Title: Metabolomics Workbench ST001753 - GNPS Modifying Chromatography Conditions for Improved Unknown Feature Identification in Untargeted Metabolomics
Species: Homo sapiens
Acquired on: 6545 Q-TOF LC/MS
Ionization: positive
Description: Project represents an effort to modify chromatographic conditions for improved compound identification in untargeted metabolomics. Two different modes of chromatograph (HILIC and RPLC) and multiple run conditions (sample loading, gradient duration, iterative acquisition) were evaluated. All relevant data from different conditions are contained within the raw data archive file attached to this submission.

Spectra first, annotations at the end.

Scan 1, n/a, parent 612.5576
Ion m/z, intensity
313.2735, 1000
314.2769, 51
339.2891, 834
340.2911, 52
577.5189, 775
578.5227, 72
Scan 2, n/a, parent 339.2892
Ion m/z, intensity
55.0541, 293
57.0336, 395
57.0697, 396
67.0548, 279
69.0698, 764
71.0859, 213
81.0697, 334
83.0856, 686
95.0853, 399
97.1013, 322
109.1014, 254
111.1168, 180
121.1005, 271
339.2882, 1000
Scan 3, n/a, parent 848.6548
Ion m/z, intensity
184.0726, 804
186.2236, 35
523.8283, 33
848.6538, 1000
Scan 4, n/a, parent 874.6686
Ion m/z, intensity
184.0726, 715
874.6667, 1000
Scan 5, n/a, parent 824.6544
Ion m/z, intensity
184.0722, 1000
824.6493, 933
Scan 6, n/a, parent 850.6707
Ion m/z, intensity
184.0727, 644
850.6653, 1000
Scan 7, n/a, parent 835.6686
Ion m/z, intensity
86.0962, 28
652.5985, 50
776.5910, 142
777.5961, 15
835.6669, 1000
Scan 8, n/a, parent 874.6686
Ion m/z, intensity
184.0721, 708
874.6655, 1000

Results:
1 (612.5576): Level 3: DG 16:0_18:1 | C37H70O5 | [M+NH4]+. Double-bond positions are not determined.
Annotated peaks: 577.5189 C37H69O4+ loss of H2O + NH3; 339.2891 C21H39O3+; 313.2735 C19H37O3+
2 (339.2892): C21H39O3+; most likely C21H40O4 as [M+H-H2O]+. No structure assigned. Estimated probability 0.97.
Annotated peaks: 339.2882 C21H39O3+ precursor; 121.1005 C9H13+; 111.1168 C8H15+; 109.1014 C8H13+; 97.1013 C7H13+; 95.0853 C7H11+; 83.0856 C6H11+; 81.0697 C6H9+; 71.0859 C5H11+; 69.0698 C5H9+; 67.0548 C5H7+; 57.0697 C4H9+; 57.0336 C3H5O+; 55.0541 C4H7+
3 (848.6548): ether phosphatidylcholine; PC O-42:6; C50H90NO7P; [M+H]+.
Annotated peaks: 848.6538 C50H91NO7P+ precursor; 184.0726 C5H15NO4P+
4 (874.6686): Level 3: PC O-44:7 | C52H92NO7P | [M+H]+. Sum composition; the individual chains are not resolved.
Annotated peaks: 874.6667 C52H93NO7P+ precursor; 184.0726 C5H15NO4P+
5 (824.6544): Level 3: PC O-40:4 | C48H90NO7P | [M+H]+. Only the total of carbons and double bonds is known.
Annotated peaks: 824.6493 C48H91NO7P+ precursor; 184.0722 C5H15NO4P+
6 (850.6707): Level 3: PC O-42:5 | C50H92NO7P | [M+H]+. Only the total of carbons and double bonds is known.
Annotated peaks: 850.6653 C50H93NO7P+ precursor; 184.0727 C5H15NO4P+
7 (835.6686): Lipid SM 42:2;O2 (C47H93N2O6P, [M+Na]+); chains and positions are not fixed.
Annotated peaks: 835.6669 C47H93N2NaO6P+ precursor; 776.5910 C44H84NNaO6P+ loss of C3H9N; 86.0962 C5H12N+
8 (874.6686): [M+H]+ of PC O-44:7, C52H92NO7P (rule-based lipid annotation). Sum composition; the individual chains are not resolved.
Annotated peaks: 874.6655 C52H93NO7P+ precursor; 184.0721 C5H15NO4P+
